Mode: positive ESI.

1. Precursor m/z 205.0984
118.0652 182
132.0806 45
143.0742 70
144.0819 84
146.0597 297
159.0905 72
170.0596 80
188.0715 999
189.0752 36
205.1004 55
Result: Putatively Tryptophan (C11H12N2O2, [M+H]+): c12ccccc1[nH]cc2CC(N)C(=O)O The spectrum does not separate it from O=C(O)CNCc1c[nH]c2ccccc12. (Organoheterocyclic compounds / Indoles and derivatives). Retention 32 s.
Assigned peaks: 118.0652 = C8H8N+ (loss of C3H5NO2); 132.0806 = C9H10N+ (loss of C2H3NO2); 144.0819 = C10H10N+ (loss of CH3NO2); 146.0597 = C9H8NO+ (loss of C2H5NO); 170.0596 = C11H8NO+ (loss of H2O + NH3); 188.0715 = C11H10NO2+ (loss of NH3)

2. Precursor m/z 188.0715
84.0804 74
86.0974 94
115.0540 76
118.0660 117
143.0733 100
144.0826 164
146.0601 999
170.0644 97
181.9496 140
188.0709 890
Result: Composition C11H10NO2+; not identified further. Retention 35 s.
Assigned peaks: 115.0540 = C9H7+ (loss of C2H3NO2); 118.0660 = C8H8N+ (loss of C3H2O2); 143.0733 = C10H9N+•; 146.0601 = C9H8NO+ (loss of C2H2O); 188.0709 = C11H10NO2+ precursor

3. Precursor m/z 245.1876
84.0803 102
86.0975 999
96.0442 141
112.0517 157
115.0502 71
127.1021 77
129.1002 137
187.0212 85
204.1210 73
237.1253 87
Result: Composition C12H25N2O3+; not identified further. Likely class: Carboxylic acids and derivatives. Retention 38 s.
Candidates for C12H24N2O3 [M+H]+, with the chance of each: Leucylleucine, CC(C)CC(N)C(=O)NC(CC(C)C)C(=O)O: 0.07; H-Leu-Ile-OH, CCC(C)C(NC(=O)C(N)CC(C)C)C(=O)O: 0.03; none of these: 0.90
Assigned peaks: 84.0803 = C5H10N+; 86.0975 = C5H12N+; 96.0442 = C5H6NO+; 115.0502 = C4H7N2O2+

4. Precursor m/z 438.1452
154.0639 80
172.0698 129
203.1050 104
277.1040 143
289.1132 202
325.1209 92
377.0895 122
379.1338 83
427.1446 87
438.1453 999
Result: Unknown. Retention 61 s.

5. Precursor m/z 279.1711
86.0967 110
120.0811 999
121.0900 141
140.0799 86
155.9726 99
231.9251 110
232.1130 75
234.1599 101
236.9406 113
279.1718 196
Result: C15H23N2O3+; most likely C15H22N2O3 as [M+H]+. No structure assigned. Likely class: Carboxylic acids and derivatives. Retention 78 s.
Assigned peaks: 86.0967 = C5H12N+; 120.0811 = C8H10N+; 121.0900 = C8H11N+•; 279.1718 = C15H23N2O3+ precursor

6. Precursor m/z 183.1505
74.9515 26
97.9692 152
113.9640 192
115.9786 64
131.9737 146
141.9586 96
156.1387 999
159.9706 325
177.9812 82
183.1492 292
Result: C10H19N2O+; most likely C10H18N2O as [M+H]+. No structure assigned. Retention 97 s.
Assigned peaks: 156.1387 = C9H18NO+ (loss of HCN); 183.1492 = C10H19N2O+ precursor

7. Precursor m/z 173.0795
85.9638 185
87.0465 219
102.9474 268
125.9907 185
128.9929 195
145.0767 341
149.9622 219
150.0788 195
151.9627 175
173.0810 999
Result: Not annotated. Retention 111 s.

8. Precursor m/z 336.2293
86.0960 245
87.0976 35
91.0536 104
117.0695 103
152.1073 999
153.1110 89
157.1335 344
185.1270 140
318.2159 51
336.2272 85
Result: C18H30N3O3+; most likely C18H29N3O3 as [M+H]+. No structure assigned. Likely class: Carboxylic acids and derivatives. Retention 158 s.
Assigned peaks: 86.0960 = C5H12N+; 91.0536 = C7H7+; 117.0695 = C9H9+; 152.1073 = C9H14NO+; 157.1335 = C8H17N2O+; 336.2272 = C18H30N3O3+ precursor

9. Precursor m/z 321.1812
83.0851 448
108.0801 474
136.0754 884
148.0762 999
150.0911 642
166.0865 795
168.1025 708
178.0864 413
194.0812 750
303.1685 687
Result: Tentative composition C17H25N2O4+. Retention 160 s.
Candidates for C17H24N2O4 [M+H]+, with the chance of each: COc1ccc(N(CC(=O)O)CC(=O)N2CCCC(C)C2)cc1: 0.19; none of these: 0.81
Assigned peaks: 83.0851 = C6H11+; 108.0801 = C7H10N+; 136.0754 = C8H10NO+; 148.0762 = C9H10NO+; 150.0911 = C9H12NO+; 166.0865 = C9H12NO2+; 168.1025 = C9H14NO2+; 178.0864 = C10H12NO2+; 194.0812 = C10H12NO3+

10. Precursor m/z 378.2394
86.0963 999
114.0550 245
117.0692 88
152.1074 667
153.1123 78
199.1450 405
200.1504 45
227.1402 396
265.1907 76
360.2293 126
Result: C20H32N3O4+; most likely C20H31N3O4 as [M+H]+. No structure assigned. Likely class: Carboxylic acids and derivatives. Retention 163 s.
Assigned peaks: 86.0963 = C5H12N+; 114.0550 = C5H8NO2+; 117.0692 = C9H9+; 152.1074 = C9H14NO+; 199.1450 = C10H19N2O2+; 227.1402 = C11H19N2O3+; 265.1907 = C15H25N2O2+; 360.2293 = C20H30N3O3+ (loss of H2O)

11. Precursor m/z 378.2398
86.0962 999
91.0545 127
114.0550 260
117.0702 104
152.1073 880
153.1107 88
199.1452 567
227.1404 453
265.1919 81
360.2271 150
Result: C20H32N3O4+; most likely C20H31N3O4 as [M+H]+. No structure assigned. Retention 164 s.
Assigned peaks: 86.0962 = C5H12N+; 91.0545 = C7H7+; 114.0550 = C5H8NO2+; 117.0702 = C9H9+; 152.1073 = C9H14NO+; 199.1452 = C10H19N2O2+; 227.1404 = C11H19N2O3+; 265.1919 = C15H25N2O2+; 360.2271 = C20H30N3O3+ (loss of H2O)

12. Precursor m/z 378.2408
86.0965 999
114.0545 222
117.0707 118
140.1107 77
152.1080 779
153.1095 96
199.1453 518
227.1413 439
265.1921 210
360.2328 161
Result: C20H32N3O4+; most likely C20H31N3O4 as [M+H]+. No structure assigned. Likely class: Carboxylic acids and derivatives. Retention 165 s.
Assigned peaks: 86.0965 = C5H12N+; 114.0545 = C5H8NO2+; 117.0707 = C9H9+; 152.1080 = C9H14NO+; 199.1453 = C10H19N2O2+; 227.1413 = C11H19N2O3+; 265.1921 = C15H25N2O2+

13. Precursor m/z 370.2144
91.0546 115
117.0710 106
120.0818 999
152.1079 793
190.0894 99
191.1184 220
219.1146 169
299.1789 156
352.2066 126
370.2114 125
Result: C21H28N3O3+; most likely C21H27N3O3 as [M+H]+. No structure assigned. Retention 165 s.
Assigned peaks: 91.0546 = C7H7+; 117.0710 = C9H9+; 120.0818 = C8H10N+; 152.1079 = C9H14NO+; 191.1184 = C11H15N2O+; 219.1146 = C12H15N2O2+; 370.2114 = C21H28N3O3+ precursor

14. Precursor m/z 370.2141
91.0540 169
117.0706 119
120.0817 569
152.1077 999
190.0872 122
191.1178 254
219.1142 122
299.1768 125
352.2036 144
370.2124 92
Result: C21H28N3O3+; most likely C21H27N3O3 as [M+H]+. No structure assigned. Retention 166 s.
Assigned peaks: 91.0540 = C7H7+; 117.0706 = C9H9+; 120.0817 = C8H10N+; 152.1077 = C9H14NO+; 190.0872 = C11H12NO2+; 191.1178 = C11H15N2O+; 219.1142 = C12H15N2O2+; 299.1768 = C18H23N2O2+ (loss of C3H5NO); 352.2036 = C21H26N3O2+ (loss of H2O); 370.2124 = C21H28N3O3+ precursor

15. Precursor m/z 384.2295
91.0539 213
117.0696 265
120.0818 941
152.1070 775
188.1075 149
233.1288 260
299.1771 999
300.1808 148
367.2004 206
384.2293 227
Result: C22H30N3O3+; most likely C22H29N3O3 as [M+H]+. No structure assigned. Likely class: Carboxylic acids and derivatives. Retention 166 s.
Candidates for C22H29N3O3 [M+H]+, with the chance of each: NCCCC(=O)NC(Cc1ccccc1)C(=O)NC(CO)Cc1ccccc1 (in silico): 0.13; none of these: 0.87
Assigned peaks: 91.0539 = C7H7+; 117.0696 = C9H9+; 120.0818 = C8H10N+; 152.1070 = C9H14NO+; 188.1075 = C12H14NO+; 233.1288 = C13H17N2O2+; 299.1771 = C18H23N2O2+ (loss of C4H7NO); 367.2004 = C22H27N2O3+ (loss of NH3); 384.2293 = C22H30N3O3+ precursor

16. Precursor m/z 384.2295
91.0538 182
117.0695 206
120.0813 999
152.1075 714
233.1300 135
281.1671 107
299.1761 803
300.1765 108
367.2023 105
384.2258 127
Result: C22H30N3O3+; most likely C22H29N3O3 as [M+H]+. No structure assigned. Likely class: Carboxylic acids and derivatives. Retention 167 s.
Candidates for C22H29N3O3 [M+H]+, with the chance of each: NCCCC(=O)NC(Cc1ccccc1)C(=O)NC(CO)Cc1ccccc1 (in silico): 0.13; none of these: 0.87
Assigned peaks: 91.0538 = C7H7+; 117.0695 = C9H9+; 120.0813 = C8H10N+; 152.1075 = C9H14NO+; 233.1300 = C13H17N2O2+; 281.1671 = C18H21N2O+; 299.1761 = C18H23N2O2+ (loss of C4H7NO); 367.2023 = C22H27N2O3+ (loss of NH3); 384.2258 = C22H30N3O3+ precursor

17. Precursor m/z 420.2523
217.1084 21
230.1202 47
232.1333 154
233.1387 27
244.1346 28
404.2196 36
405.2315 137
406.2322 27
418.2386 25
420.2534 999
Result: Unassigned. Retention 168 s.

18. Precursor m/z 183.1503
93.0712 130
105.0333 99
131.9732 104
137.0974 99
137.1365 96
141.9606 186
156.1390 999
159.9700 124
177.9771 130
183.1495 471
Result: C10H19N2O+; most likely C10H18N2O as [M+H]+. No structure assigned. Retention 171 s.
Assigned peaks: 93.0712 = C7H9+ (loss of C3H10N2O); 137.0974 = C9H13O+ (loss of CH6N2); 156.1390 = C9H18NO+ (loss of HCN); 183.1495 = C10H19N2O+ precursor

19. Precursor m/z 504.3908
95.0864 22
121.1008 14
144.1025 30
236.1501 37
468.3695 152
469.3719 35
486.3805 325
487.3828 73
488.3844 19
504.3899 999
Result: Tentative composition C27H54NO7+. Retention 184 s.
Assigned peaks: 95.0864 = C7H11+; 121.1008 = C9H13+; 144.1025 = C7H14NO2+; 236.1501 = C10H22NO5+; 468.3695 = C27H50NO5+ (loss of 2 H2O); 486.3805 = C27H52NO6+ (loss of H2O); 504.3899 = C27H54NO7+ precursor

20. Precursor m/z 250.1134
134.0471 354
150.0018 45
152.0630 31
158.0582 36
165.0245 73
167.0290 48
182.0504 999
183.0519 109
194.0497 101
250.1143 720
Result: C11H16N5S+; most likely C11H15N5S as [M+H]+. No structure assigned. Likely class: Imidazopyrimidines. Retention 184 s.
Candidates for C11H15N5S [M+H]+, with the chance of each: N-(3-methylbut-2-enyl)-2-methylsulfanyl-7H-purin-6-amine, CSc1nc(NCC=C(C)C)c2[nH]cnc2n1: 0.34; none of these: 0.66
Assigned peaks: 134.0471 = C5H4N5+; 165.0245 = C6H5N4S+ (loss of C5H11N); 182.0504 = C6H8N5S+ (loss of C5H8); 194.0497 = C7H8N5S+ (loss of C4H8); 250.1143 = C11H16N5S+ precursor

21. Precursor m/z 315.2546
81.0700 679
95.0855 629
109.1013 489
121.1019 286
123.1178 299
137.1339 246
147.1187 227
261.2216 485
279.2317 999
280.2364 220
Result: Composition C18H35O4+; not identified further. Retention 211 s.
Assigned peaks: 81.0700 = C6H9+; 95.0855 = C7H11+; 109.1013 = C8H13+; 121.1019 = C9H13+; 123.1178 = C9H15+; 137.1339 = C10H17+; 261.2216 = C18H29O+ (loss of 3 H2O); 279.2317 = C18H31O2+ (loss of 2 H2O)

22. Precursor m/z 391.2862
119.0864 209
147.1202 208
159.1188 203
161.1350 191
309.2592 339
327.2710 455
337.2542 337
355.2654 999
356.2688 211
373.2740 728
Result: Formula C24H38O4, ion [M+H]+. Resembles 12-Ketolithocholic acid (C1(O)CCC2(C)C(CCC3C2CC(=O)C2(C)C(C(C)CCC(=O)O)CCC32)C1) but not peak for peak; possibly an isomer. (Lipids and lipid-like molecules > Steroids and steroid derivatives). Retention 212 s.
Assigned peaks: 119.0864 = C9H11+; 309.2592 = C23H33+ (loss of CH6O4); 327.2710 = C23H35O+ (loss of CH2O2 + H2O); 337.2542 = C24H33O+ (loss of 3 H2O); 355.2654 = C24H35O2+ (loss of 2 H2O); 373.2740 = C24H37O3+ (loss of H2O)

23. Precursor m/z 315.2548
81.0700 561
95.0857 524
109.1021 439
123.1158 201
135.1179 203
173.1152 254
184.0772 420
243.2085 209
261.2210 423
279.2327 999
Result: [M+H]+ of C18H34O4. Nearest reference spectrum 8-hydroxy-8-(3-octyloxiran-2-yl)octanoic acid, CCCCCCCCC1OC1C(O)CCCCCCC(=O)O; the fit is partial, so an isomer is as likely. Lipid shorthand: FA 18:1;O2. Retention 213 s.
Assigned peaks: 81.0700 = C6H9+; 95.0857 = C7H11+; 109.1021 = C8H13+; 135.1179 = C10H15+; 261.2210 = C18H29O+ (loss of 3 H2O); 279.2327 = C18H31O2+ (loss of 2 H2O)

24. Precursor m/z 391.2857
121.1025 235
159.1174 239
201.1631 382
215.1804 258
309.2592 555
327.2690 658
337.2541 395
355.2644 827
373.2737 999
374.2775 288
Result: Formula C24H38O4, ion [M+H]+. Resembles 12-Ketolithocholic acid (CC(CCC(=O)O)C1CCC2C3CCC4CC(O)CCC4(C)C3CC(=O)C12C) but not peak for peak; possibly an isomer. Belongs to Steroids and steroid derivatives. Retention 213 s.
Assigned peaks: 121.1025 = C9H13+; 159.1174 = C12H15+; 201.1631 = C15H21+; 215.1804 = C16H23+; 309.2592 = C23H33+ (loss of CH6O4); 327.2690 = C23H35O+ (loss of CH2O2 + H2O); 337.2541 = C24H33O+ (loss of 3 H2O); 355.2644 = C24H35O2+ (loss of 2 H2O); 373.2737 = C24H37O3+ (loss of H2O)

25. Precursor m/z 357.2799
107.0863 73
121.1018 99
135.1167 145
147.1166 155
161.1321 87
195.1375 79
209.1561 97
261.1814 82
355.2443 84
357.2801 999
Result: Composition C24H37O2+; not identified further. Retention 218 s.
Assigned peaks: 107.0863 = C8H11+; 121.1018 = C9H13+; 135.1167 = C10H15+; 147.1166 = C11H15+; 161.1321 = C12H17+; 195.1375 = C12H19O2+; 357.2801 = C24H37O2+ precursor

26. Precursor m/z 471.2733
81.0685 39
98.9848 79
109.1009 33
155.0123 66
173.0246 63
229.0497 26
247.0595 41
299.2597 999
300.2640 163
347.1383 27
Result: [M+H]+ of LPG 15:0, C21H43O9P. Retention 219 s.
Assigned peaks: 98.9848 = H4O4P+; 299.2597 = C18H35O3+

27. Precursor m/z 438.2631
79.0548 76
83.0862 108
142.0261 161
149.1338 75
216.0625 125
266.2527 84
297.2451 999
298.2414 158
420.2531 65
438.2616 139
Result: Lipid: LPE 15:1 (C20H40NO7P, [M+H]+). The chain is known only by its carbons and double bonds. Retention 224 s.
Assigned peaks: 79.0548 = C6H7+; 83.0862 = C6H11+; 142.0261 = C2H9NO4P+; 149.1338 = C11H17+; 216.0625 = C5H15NO6P+; 297.2451 = C18H33O3+; 420.2531 = C20H39NO6P+ (loss of H2O); 438.2616 = C20H41NO7P+ precursor

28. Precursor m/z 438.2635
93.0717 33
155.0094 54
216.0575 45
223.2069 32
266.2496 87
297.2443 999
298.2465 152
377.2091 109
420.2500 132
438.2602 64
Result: LPE 15:1, C20H40NO7P, [M+H]+; lysophosphatidylethanolamine by its class-specific fragments. Retention 225 s.
Assigned peaks: 266.2496 = C17H32NO+; 297.2443 = C18H33O3+; 377.2091 = C18H34O6P+ (loss of C2H7NO); 420.2500 = C20H39NO6P+ (loss of H2O); 438.2602 = C20H41NO7P+ precursor

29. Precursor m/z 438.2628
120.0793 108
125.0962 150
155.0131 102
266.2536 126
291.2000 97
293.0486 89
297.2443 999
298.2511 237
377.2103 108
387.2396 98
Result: LPE 15:1, C20H40NO7P, [M+H]+; lysophosphatidylethanolamine by its class-specific fragments. Retention 227 s.
Assigned peaks: 125.0962 = C8H13O+; 297.2443 = C18H33O3+; 377.2103 = C18H34O6P+ (loss of C2H7NO)

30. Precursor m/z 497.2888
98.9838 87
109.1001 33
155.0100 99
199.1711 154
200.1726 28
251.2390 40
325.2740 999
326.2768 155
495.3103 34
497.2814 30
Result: C23H46O9P+; most likely C23H45O9P as [M+H]+. No structure assigned. Likely class: Glycerophospholipids. Retention 233 s.
Assigned peaks: 98.9838 = H4O4P+; 155.0100 = C3H8O5P+; 199.1711 = C12H23O2+; 251.2390 = C17H31O+; 325.2740 = C20H37O3+

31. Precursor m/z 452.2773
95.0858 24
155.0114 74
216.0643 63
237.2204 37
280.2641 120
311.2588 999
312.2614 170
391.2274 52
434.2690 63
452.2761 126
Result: LPE 16:1, C21H42NO7P, [M+H]+; lysophosphatidylethanolamine by its class-specific fragments. The chain is known only by its carbons and double bonds. Retention 236 s.
Assigned peaks: 155.0114 = C3H8O5P+; 216.0643 = C5H15NO6P+; 280.2641 = C18H34NO+; 311.2588 = C19H35O3+; 391.2274 = C19H36O6P+ (loss of C2H7NO); 434.2690 = C21H41NO6P+ (loss of H2O); 452.2761 = C21H43NO7P+ precursor

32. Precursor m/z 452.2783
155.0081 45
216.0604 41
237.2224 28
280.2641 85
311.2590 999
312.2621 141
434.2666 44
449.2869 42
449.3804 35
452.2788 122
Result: LPE 16:1, C21H42NO7P, [M+H]+; lysophosphatidylethanolamine by its class-specific fragments. Retention 237 s.
Assigned peaks: 280.2641 = C18H34NO+; 311.2590 = C19H35O3+; 434.2666 = C21H41NO6P+ (loss of H2O); 452.2788 = C21H43NO7P+ precursor

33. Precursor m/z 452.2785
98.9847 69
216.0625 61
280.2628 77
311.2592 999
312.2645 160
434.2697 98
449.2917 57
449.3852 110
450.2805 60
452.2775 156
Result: Fragments are those of a lysophosphatidylethanolamine. Mass fits LPE 16:1, C21H42NO7P, as [M+H]+. Retention 238 s.
Assigned peaks: 98.9847 = H4O4P+; 216.0625 = C5H15NO6P+; 280.2628 = C18H34NO+; 311.2592 = C19H35O3+; 434.2697 = C21H41NO6P+ (loss of H2O); 452.2775 = C21H43NO7P+ precursor

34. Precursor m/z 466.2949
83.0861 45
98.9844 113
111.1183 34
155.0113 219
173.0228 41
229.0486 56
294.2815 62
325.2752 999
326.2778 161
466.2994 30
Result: lysophosphatidylethanolamine; LPE 17:1; C22H44NO7P; [M+H]+. Retention 247 s.
Assigned peaks: 83.0861 = C6H11+; 98.9844 = H4O4P+; 155.0113 = C3H8O5P+; 229.0486 = C6H14O7P+; 294.2815 = C19H36NO+; 325.2752 = C20H37O3+; 466.2994 = C22H45NO7P+ precursor

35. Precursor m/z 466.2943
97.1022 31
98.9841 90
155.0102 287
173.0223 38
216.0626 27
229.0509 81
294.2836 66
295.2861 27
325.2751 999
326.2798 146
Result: Level 3: LPE 17:1 | C22H44NO7P | [M+H]+. Retention 248 s.
Assigned peaks: 98.9841 = H4O4P+; 155.0102 = C3H8O5P+; 325.2751 = C20H37O3+

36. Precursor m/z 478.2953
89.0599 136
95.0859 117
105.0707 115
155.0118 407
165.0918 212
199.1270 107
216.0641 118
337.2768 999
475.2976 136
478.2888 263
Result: Fragments are those of a lysophosphatidylethanolamine. Mass fits LPE 18:2, C23H44NO7P, as [M+H]+. Double-bond position and branching are not determined. Retention 248 s.
Assigned peaks: 89.0599 = C4H9O2+; 95.0859 = C7H11+; 105.0707 = C8H9+; 155.0118 = C3H8O5P+; 165.0918 = C10H13O2+; 216.0641 = C5H15NO6P+; 337.2768 = C21H37O3+; 478.2888 = C23H45NO7P+ precursor

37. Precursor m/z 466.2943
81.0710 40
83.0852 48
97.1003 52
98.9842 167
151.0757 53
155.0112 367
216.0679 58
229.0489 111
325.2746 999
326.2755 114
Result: lysophosphatidylethanolamine; LPE 17:1; C22H44NO7P; [M+H]+. Retention 249 s.
Assigned peaks: 81.0710 = C6H9+; 83.0852 = C6H11+; 98.9842 = H4O4P+; 151.0757 = C9H11O2+; 155.0112 = C3H8O5P+; 325.2746 = C20H37O3+

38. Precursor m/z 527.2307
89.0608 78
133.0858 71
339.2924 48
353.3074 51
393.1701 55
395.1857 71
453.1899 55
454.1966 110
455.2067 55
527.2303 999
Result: Not annotated. Retention 252 s.

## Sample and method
Species: Homo sapiens
MS platform: maXis
Preparation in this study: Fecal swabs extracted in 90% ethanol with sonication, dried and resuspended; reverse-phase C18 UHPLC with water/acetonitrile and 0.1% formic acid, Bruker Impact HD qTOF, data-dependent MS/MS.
Study design: Human fecal swab extracts from a citizen-science cohort were profiled by untargeted LC-MS/MS to explore the stool metabolome. Samples were chosen to contrast antibiotic use history and the number of different plants eaten per week. Swab and solvent blanks were run alongside the samples.
Sample: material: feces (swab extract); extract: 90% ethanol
Title: AMG 500 09202016
Tags: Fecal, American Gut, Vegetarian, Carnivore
